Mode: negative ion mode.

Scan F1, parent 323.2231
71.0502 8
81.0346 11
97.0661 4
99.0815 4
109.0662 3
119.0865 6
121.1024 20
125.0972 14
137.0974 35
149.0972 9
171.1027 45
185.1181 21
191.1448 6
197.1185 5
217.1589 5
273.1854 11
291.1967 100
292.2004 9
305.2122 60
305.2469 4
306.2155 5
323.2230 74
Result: C19H31O4-; most likely C19H32O4 as [M-H]-. No structure assigned. Collision energy 27.5.
Annotated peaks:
  323.2230 C19H31O4- precursor
  305.2122 C19H29O3- (loss of H2O)
  291.1967 C18H27O3- (loss of CH4O)
  197.1185 C11H17O3-
  191.1448 C13H19O-
  185.1181 C10H17O3-
  171.1027 C9H15O3-
  149.0972 C10H13O-
  137.0974 C9H13O-
  125.0972 C8H13O-
  121.1024 C9H13-
  119.0865 C9H11-
  99.0815 C6H11O-
  81.0346 C5H5O-
  71.0502 C4H7O-

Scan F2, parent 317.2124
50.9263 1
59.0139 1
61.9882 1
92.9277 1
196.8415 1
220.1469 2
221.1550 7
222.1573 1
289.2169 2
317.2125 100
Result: Composition C20H29O3-; not identified further. Collision energy 27.5.
Annotated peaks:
  317.2125 C20H29O3- precursor
  289.2169 C19H29O2- (loss of CO)
  221.1550 C14H21O2- (loss of C6H8O)
  220.1469 C14H20O2-•
  59.0139 C2H3O2-

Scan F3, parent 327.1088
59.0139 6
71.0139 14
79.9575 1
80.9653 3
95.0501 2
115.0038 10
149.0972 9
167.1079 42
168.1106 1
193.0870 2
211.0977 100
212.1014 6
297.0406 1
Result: Tentative composition C15H19O8-. Collision energy 27.5.
Annotated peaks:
  211.0977 C11H15O4-
  167.1079 C10H15O2-
  149.0972 C10H13O-
  115.0038 C4H3O4-
  71.0139 C3H3O2-
  59.0139 C2H3O2-

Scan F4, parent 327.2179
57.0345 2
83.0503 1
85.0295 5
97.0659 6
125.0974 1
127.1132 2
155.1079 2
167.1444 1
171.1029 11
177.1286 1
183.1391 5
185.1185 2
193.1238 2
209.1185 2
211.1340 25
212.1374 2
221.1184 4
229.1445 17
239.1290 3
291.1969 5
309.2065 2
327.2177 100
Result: FA 18:2;O3, C18H32O5, [M-H]- (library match). The places of the oxygens and of any double bond are not determined. Collision energy 27.5.
Annotated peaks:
  327.2177 C18H31O5- precursor
  309.2065 C18H29O4- (loss of H2O)
  291.1969 C18H27O3- (loss of 2 H2O)
  239.1290 C13H19O4- (loss of C5H12O)
  229.1445 C12H21O4- (loss of C6H10O)
  211.1340 C12H19O3-
  209.1185 C12H17O3-
  193.1238 C12H17O2-
  185.1185 C10H17O3-
  183.1391 C11H19O2-
  177.1286 C12H17O-
  171.1029 C9H15O3-
  167.1444 C11H19O-
  155.1079 C9H15O2-
  127.1132 C8H15O-
  97.0659 C6H9O-
  85.0295 C4H5O2-
  57.0345 C3H5O-

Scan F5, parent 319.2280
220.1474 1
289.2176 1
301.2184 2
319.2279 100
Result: Composition C20H31O3-; not identified further. Collision energy 27.5.
Annotated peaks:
  319.2279 C20H31O3- precursor
  301.2184 C20H29O2- (loss of H2O)
  289.2176 C19H29O2- (loss of CH2O)
  220.1474 C14H20O2-•

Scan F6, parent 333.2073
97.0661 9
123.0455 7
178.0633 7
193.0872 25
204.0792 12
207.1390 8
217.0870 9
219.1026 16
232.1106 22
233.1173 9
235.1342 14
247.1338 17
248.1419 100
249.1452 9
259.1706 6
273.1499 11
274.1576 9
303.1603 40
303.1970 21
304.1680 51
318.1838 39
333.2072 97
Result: C20H29O4-; most likely C20H30O4 as [M-H]-. No structure assigned. Collision energy 27.5.
Annotated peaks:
  333.2072 C20H29O4- precursor
  318.1838 C19H26O4-•
  304.1680 C18H24O4-•
  303.1970 C19H27O3- (loss of CH2O)
  303.1603 C18H23O4- (loss of C2H6)
  273.1499 C17H21O3- (loss of C3H8O)
  259.1706 C17H23O2- (loss of C3H6O2)
  248.1419 C15H20O3-•
  247.1338 C15H19O3- (loss of C5H10O)
  235.1342 C14H19O3- (loss of C6H10O)
  232.1106 C14H16O3-•
  219.1026 C13H15O3-
  217.0870 C13H13O3-
  207.1390 C13H19O2-
  204.0792 C12H12O3-•
  193.0872 C11H13O3-
  123.0455 C7H7O2-
  97.0661 C6H9O-

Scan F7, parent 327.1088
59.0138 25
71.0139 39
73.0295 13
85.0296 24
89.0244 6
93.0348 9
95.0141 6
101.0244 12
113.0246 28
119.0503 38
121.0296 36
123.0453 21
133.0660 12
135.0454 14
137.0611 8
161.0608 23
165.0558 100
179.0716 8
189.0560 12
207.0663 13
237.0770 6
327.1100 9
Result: C15H19O8-; most likely C15H20O8 as [M-H]-. No structure assigned. Collision energy 27.5.
Annotated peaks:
  327.1100 C15H19O8- precursor
  237.0770 C12H13O5- (loss of C3H6O3)
  207.0663 C11H11O4-
  189.0560 C11H9O3-
  179.0716 C10H11O3-
  165.0558 C9H9O3-
  161.0608 C10H9O2-
  137.0611 C8H9O2-
  135.0454 C8H7O2-
  133.0660 C9H9O-
  123.0453 C7H7O2-
  121.0296 C7H5O2-
  119.0503 C8H7O-
  113.0246 C5H5O3-
  101.0244 C4H5O3-
  95.0141 C5H3O2-
  93.0348 C6H5O-
  89.0244 C3H5O3-
  85.0296 C4H5O2-
  73.0295 C3H5O2-
  71.0139 C3H3O2-
  59.0138 C2H3O2-

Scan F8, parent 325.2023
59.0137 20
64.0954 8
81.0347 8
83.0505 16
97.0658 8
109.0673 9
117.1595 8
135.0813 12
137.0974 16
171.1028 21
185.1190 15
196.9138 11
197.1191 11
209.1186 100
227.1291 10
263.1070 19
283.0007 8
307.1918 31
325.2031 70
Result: C18H29O5-; most likely C18H30O5 as [M-H]-. No structure assigned. Collision energy 27.5.
Annotated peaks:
  325.2031 C18H29O5- precursor
  307.1918 C18H27O4- (loss of H2O)
  227.1291 C12H19O4- (loss of C6H10O)
  209.1186 C12H17O3-
  197.1191 C11H17O3-
  185.1190 C10H17O3-
  171.1028 C9H15O3-
  137.0974 C9H13O-
  135.0813 C9H11O-
  97.0658 C6H9O-
  83.0505 C5H7O-
  81.0347 C5H5O-
  59.0137 C2H3O2-

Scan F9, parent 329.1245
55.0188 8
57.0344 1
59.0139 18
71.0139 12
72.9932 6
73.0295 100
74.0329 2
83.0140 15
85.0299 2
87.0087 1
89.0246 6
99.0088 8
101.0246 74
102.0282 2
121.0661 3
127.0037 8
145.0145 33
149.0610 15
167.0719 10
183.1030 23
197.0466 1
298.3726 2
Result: Composition C15H21O8-; not identified further. Collision energy 27.5.
Annotated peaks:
  183.1030 C10H15O3-
  167.0719 C9H11O3-
  149.0610 C9H9O2-
  145.0145 C5H5O5-
  127.0037 C5H3O4-
  101.0246 C4H5O3-
  99.0088 C4H3O3-
  89.0246 C3H5O3-
  83.0140 C4H3O2-
  73.0295 C3H5O2-
  72.9932 C2HO3-
  71.0139 C3H3O2-
  59.0139 C2H3O2-
  55.0188 C3H3O-

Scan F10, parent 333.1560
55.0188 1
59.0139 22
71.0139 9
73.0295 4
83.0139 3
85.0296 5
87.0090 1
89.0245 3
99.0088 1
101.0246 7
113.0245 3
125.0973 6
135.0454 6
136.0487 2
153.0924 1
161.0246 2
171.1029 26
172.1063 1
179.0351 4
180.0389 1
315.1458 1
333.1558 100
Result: C15H25O8-; most likely C15H26O8 as [M-H]-. No structure assigned. Collision energy 27.5.
Annotated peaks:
  333.1558 C15H25O8- precursor
  315.1458 C15H23O7- (loss of H2O)
  179.0351 C9H7O4-
  171.1029 C9H15O3-
  161.0246 C9H5O3-
  135.0454 C8H7O2-
  125.0973 C8H13O-
  113.0245 C5H5O3-
  101.0246 C4H5O3-
  89.0245 C3H5O3-
  87.0090 C3H3O3-
  85.0296 C4H5O2-
  83.0139 C4H3O2-
  73.0295 C3H5O2-
  71.0139 C3H3O2-
  59.0139 C2H3O2-
  55.0188 C3H3O-

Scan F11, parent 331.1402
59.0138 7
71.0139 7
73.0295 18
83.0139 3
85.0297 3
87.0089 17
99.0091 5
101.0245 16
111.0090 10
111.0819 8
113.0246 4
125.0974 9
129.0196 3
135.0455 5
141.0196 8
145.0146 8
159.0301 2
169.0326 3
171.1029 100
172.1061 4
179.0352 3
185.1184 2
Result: C15H23O8-; most likely C15H24O8 as [M-H]-. No structure assigned. Collision energy 27.5.
Annotated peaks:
  171.1029 C9H15O3-
  145.0146 C5H5O5-
  141.0196 C6H5O4-
  135.0455 C8H7O2-
  125.0974 C8H13O-
  113.0246 C5H5O3-
  111.0819 C7H11O-
  111.0090 C5H3O3-
  101.0245 C4H5O3-
  99.0091 C4H3O3-
  87.0089 C3H3O3-
  73.0295 C3H5O2-
  71.0139 C3H3O2-
  59.0138 C2H3O2-

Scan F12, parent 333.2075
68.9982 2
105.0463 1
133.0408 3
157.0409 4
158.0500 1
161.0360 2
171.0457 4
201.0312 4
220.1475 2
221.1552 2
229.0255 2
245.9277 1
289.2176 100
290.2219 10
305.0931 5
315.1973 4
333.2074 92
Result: C20H29O4-; most likely C20H30O4 as [M-H]-. No structure assigned. Collision energy 27.5.
Chance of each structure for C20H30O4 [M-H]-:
  C=C1CCC2C(C)(C)CCCC2(C)C1CC=C(CO)C(=O)C(=O)O: 13%
  Agathic acid, C=C1CCC2C(C)(C(=O)O)CCCC2(C)C1CCC(C)=CC(=O)O: 4%
  not listed: 83%
Annotated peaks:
  333.2074 C20H29O4- precursor
  315.1973 C20H27O3- (loss of H2O)
  289.2176 C19H29O2- (loss of CO2)
  171.0457 C11H7O2-

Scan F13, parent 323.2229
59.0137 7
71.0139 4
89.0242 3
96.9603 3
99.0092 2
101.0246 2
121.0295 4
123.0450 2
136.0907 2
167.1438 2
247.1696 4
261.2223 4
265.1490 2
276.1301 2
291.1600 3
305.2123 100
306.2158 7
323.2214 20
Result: C19H31O4-; most likely C19H32O4 as [M-H]-. No structure assigned. Collision energy 27.5.
Annotated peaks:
  323.2214 C19H31O4- precursor
  305.2123 C19H29O3- (loss of H2O)
  261.2223 C18H29O- (loss of CH2O3)
  121.0295 C7H5O2-
  59.0137 C2H3O2-

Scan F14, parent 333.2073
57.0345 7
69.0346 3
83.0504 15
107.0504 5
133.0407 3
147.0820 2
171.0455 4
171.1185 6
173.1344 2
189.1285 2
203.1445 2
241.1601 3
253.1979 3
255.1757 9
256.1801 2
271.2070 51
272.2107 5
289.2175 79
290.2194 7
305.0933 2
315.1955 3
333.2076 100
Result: C20H29O4-; most likely C20H30O4 as [M-H]-. No structure assigned. Collision energy 27.5.
Chance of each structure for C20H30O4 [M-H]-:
  C=C1CCC2C(C)(C)CCCC2(C)C1CC(O)C1=CC(O)OC1=O: 12%
  CC1CC=C2C(CCCC2(C)C)C1(C)CC(O)C1=CC(=O)OC1O: 6%
  C=C1CCC2C(C)(C)CCCC2(C)C1CC=C(CO)C(=O)C(=O)O: 4%
  not listed: 78%
Annotated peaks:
  333.2076 C20H29O4- precursor
  289.2175 C19H29O2- (loss of CO2)
  271.2070 C19H27O- (loss of CH2O3)
  255.1757 C18H23O- (loss of C2H6O3)
  241.1601 C17H21O- (loss of C3H8O3)
  171.1185 C13H15-
  171.0455 C11H7O2-
  107.0504 C7H7O-
  83.0504 C5H7O-
  69.0346 C4H5O-
  57.0345 C3H5O-

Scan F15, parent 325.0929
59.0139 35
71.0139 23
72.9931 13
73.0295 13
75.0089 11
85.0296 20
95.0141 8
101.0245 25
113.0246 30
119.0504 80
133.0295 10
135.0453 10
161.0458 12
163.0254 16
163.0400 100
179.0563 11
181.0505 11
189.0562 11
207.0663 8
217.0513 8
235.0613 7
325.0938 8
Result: C15H17O8-; most likely C15H18O8 as [M-H]-. No structure assigned. Collision energy 27.5.
Annotated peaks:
  325.0938 C15H17O8- precursor
  235.0613 C12H11O5- (loss of C3H6O3)
  217.0513 C12H9O4-
  207.0663 C11H11O4-
  189.0562 C11H9O3-
  181.0505 C9H9O4-
  179.0563 C6H11O6-
  163.0400 C9H7O3-
  163.0254 C5H7O6-
  161.0458 C6H9O5-
  135.0453 C8H7O2-
  133.0295 C8H5O2-
  119.0504 C8H7O-
  113.0246 C5H5O3-
  101.0245 C4H5O3-
  95.0141 C5H3O2-
  85.0296 C4H5O2-
  75.0089 C2H3O3-
  73.0295 C3H5O2-
  72.9931 C2HO3-
  71.0139 C3H3O2-
  59.0139 C2H3O2-

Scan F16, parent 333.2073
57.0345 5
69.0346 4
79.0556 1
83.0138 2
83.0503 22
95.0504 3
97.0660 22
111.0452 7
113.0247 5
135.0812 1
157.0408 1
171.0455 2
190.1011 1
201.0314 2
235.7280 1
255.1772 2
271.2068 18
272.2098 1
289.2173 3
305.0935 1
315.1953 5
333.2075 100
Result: C20H29O4-; most likely C20H30O4 as [M-H]-. No structure assigned. Collision energy 27.5.
Annotated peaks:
  333.2075 C20H29O4- precursor
  289.2173 C19H29O2- (loss of CO2)
  271.2068 C19H27O- (loss of CH2O3)
  171.0455 C11H7O2-
  135.0812 C9H11O-
  113.0247 C5H5O3-
  111.0452 C6H7O2-
  97.0660 C6H9O-
  95.0504 C6H7O-
  83.0503 C5H7O-
  83.0138 C4H3O2-
  79.0556 C6H7-
  69.0346 C4H5O-
  57.0345 C3H5O-

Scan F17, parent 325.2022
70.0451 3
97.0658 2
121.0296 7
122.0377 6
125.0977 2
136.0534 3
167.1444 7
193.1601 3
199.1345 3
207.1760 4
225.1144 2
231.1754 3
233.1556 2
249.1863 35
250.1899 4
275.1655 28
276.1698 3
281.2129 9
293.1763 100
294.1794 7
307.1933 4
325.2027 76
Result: C18H29O5-; most likely C18H30O5 as [M-H]-. No structure assigned. Collision energy 27.5.
Chance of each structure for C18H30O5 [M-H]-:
  11-(2-methoxy-3,4-dimethyl-5-oxofuran-2-yl)undecanoic acid, COC1(CCCCCCCCCCC(=O)O)OC(=O)C(C)=C1C: 19%
  COC(=O)CCCCCCCCCCC1(O)OC(=O)C(C)=C1C: 5%
  CCC=C(C)C=CCCCC1(OC)CC(C)C(CC(=O)O)OO1: 3%
  not listed: 73%
Annotated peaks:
  325.2027 C18H29O5- precursor
  293.1763 C17H25O4- (loss of CH4O)
  281.2129 C17H29O3- (loss of CO2)
  275.1655 C17H23O3- (loss of CH6O2)
  249.1863 C16H25O2- (loss of C2H4O3)
  207.1760 C14H23O-
  167.1444 C11H19O-
  121.0296 C7H5O2-

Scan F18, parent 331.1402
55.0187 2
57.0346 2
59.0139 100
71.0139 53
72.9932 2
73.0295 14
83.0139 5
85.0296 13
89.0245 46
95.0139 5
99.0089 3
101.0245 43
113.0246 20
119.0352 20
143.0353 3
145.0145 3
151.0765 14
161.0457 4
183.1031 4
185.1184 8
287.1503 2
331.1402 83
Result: C15H23O8-; most likely C15H24O8 as [M-H]-. No structure assigned. Collision energy 27.5.
Annotated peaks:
  331.1402 C15H23O8- precursor
  185.1184 C10H17O3-
  183.1031 C10H15O3-
  161.0457 C6H9O5-
  151.0765 C9H11O2-
  119.0352 C4H7O4-
  113.0246 C5H5O3-
  101.0245 C4H5O3-
  95.0139 C5H3O2-
  89.0245 C3H5O3-
  85.0296 C4H5O2-
  83.0139 C4H3O2-
  73.0295 C3H5O2-
  71.0139 C3H3O2-
  59.0139 C2H3O2-

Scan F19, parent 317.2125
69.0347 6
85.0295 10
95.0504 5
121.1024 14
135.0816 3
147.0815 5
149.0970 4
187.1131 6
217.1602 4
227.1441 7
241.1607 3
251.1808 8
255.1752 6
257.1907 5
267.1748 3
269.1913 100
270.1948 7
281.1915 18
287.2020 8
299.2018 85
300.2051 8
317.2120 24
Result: Composition C20H29O3-; not identified further. Collision energy 27.5.
Annotated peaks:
  317.2120 C20H29O3- precursor
  299.2018 C20H27O2- (loss of H2O)
  287.2020 C19H27O2- (loss of CH2O)
  281.1915 C20H25O- (loss of 2 H2O)
  269.1913 C19H25O- (loss of CH4O2)
  257.1907 C18H25O- (loss of C2H4O2)
  255.1752 C18H23O- (loss of C2H6O2)
  251.1808 C19H23- (loss of CH6O3)
  227.1441 C16H19O- (loss of C4H10O2)
  217.1602 C15H21O-
  187.1131 C13H15O-
  147.0815 C10H11O-
  121.1024 C9H13-
  95.0504 C6H7O-
  85.0295 C4H5O2-
  69.0347 C4H5O-

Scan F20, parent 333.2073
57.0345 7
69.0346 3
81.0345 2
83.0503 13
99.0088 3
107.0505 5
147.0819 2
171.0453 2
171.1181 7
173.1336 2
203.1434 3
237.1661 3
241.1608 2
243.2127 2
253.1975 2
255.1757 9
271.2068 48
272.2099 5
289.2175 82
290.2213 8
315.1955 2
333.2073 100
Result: C20H29O4-; most likely C20H30O4 as [M-H]-. No structure assigned. Collision energy 27.5.
Chance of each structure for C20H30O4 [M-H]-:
  C=C1CCC2C(C)(C)CCCC2(C)C1CC(O)C1=CC(O)OC1=O: 12%
  CC1CC=C2C(CCCC2(C)C)C1(C)CC(O)C1=CC(=O)OC1O: 6%
  C=C1CCC2C(C)(C)CCCC2(C)C1CC=C(CO)C(=O)C(=O)O: 4%
  not listed: 78%
Annotated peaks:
  333.2073 C20H29O4- precursor
  289.2175 C19H29O2- (loss of CO2)
  271.2068 C19H27O- (loss of CH2O3)
  255.1757 C18H23O- (loss of C2H6O3)
  171.1181 C13H15-
  107.0505 C7H7O-
  83.0503 C5H7O-
  57.0345 C3H5O-

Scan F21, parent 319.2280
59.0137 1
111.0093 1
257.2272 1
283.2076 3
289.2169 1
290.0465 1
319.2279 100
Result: Composition C20H31O3-; not identified further. Collision energy 27.5.
Annotated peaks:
  319.2279 C20H31O3- precursor
  289.2169 C19H29O2- (loss of CH2O)
  283.2076 C20H27O- (loss of 2 H2O)
  257.2272 C19H29- (loss of CH2O3)
  111.0093 C5H3O3-
  59.0137 C2H3O2-

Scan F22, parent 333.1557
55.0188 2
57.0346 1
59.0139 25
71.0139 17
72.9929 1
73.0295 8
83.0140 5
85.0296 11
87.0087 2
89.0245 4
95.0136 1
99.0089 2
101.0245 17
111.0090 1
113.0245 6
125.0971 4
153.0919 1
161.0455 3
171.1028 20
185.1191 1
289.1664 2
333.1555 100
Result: C15H25O8-; most likely C15H26O8 as [M-H]-. No structure assigned. Collision energy 27.5.
Annotated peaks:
  333.1555 C15H25O8- precursor
  289.1664 C14H25O6- (loss of CO2)
  185.1191 C10H17O3-
  171.1028 C9H15O3-
  161.0455 C6H9O5-
  153.0919 C9H13O2-
  125.0971 C8H13O-
  113.0245 C5H5O3-
  101.0245 C4H5O3-
  99.0089 C4H3O3-
  95.0136 C5H3O2-
  89.0245 C3H5O3-
  87.0087 C3H3O3-
  85.0296 C4H5O2-
  83.0140 C4H3O2-
  73.0295 C3H5O2-
  71.0139 C3H3O2-
  59.0139 C2H3O2-
  57.0346 C3H5O-
  55.0188 C3H3O-

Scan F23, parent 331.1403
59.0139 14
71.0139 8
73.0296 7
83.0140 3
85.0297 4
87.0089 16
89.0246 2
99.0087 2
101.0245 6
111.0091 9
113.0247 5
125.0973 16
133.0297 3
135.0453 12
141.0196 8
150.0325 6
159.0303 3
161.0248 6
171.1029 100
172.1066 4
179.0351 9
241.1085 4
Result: C15H23O8-; most likely C15H24O8 as [M-H]-. No structure assigned. Collision energy 27.5.
Annotated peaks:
  179.0351 C9H7O4-
  171.1029 C9H15O3-
  161.0248 C9H5O3-
  141.0196 C6H5O4-
  135.0453 C8H7O2-
  125.0973 C8H13O-
  113.0247 C5H5O3-
  111.0091 C5H3O3-
  101.0245 C4H5O3-
  87.0089 C3H3O3-
  85.0297 C4H5O2-
  73.0296 C3H5O2-
  71.0139 C3H3O2-
  59.0139 C2H3O2-

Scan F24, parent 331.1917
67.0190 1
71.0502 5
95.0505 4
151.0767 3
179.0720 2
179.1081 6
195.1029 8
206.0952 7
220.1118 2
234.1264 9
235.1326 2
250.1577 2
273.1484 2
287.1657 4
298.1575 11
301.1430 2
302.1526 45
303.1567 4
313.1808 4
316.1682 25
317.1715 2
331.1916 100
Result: Composition C20H27O4-; not identified further. Collision energy 27.5.
Annotated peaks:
  331.1916 C20H27O4- precursor
  316.1682 C19H24O4-•
  313.1808 C20H25O3- (loss of H2O)
  302.1526 C18H22O4-•
  298.1575 C19H22O3-•
  287.1657 C18H23O3- (loss of C2H4O)
  234.1264 C14H18O3-•
  206.0952 C12H14O3-•
  195.1029 C11H15O3-
  179.1081 C11H15O2-
  179.0720 C10H11O3-
  151.0767 C9H11O2-
  95.0505 C6H7O-
  71.0502 C4H7O-

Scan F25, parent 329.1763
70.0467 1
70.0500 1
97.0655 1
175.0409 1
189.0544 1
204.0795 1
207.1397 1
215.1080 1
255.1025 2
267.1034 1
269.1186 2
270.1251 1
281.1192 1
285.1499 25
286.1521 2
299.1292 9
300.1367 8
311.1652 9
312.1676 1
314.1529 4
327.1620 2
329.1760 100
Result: C20H25O4-; most likely C20H26O4 as [M-H]-. No structure assigned. Collision energy 27.5.
Chance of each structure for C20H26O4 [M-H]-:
  CC1=C(C)C2CC(=O)c3cc(CC(C)O)c(O)c(O)c3C2(C)CC1: 32%
  not listed: 68%
Annotated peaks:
  329.1760 C20H25O4- precursor
  314.1529 C19H22O4-•
  311.1652 C20H23O3- (loss of H2O)
  300.1367 C18H20O4-•
  299.1292 C18H19O4- (loss of C2H6)
  285.1499 C18H21O3- (loss of C2H4O)
  281.1192 C18H17O3- (loss of C2H8O)
  269.1186 C17H17O3- (loss of C3H8O)
  267.1034 C17H15O3- (loss of C3H10O)
  255.1025 C16H15O3- (loss of C4H10O)
  215.1080 C14H15O2-
  175.0409 C10H7O3-

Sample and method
Organism listed for the study: Leonurus japonicus
Instrument: Q Exactive
Project: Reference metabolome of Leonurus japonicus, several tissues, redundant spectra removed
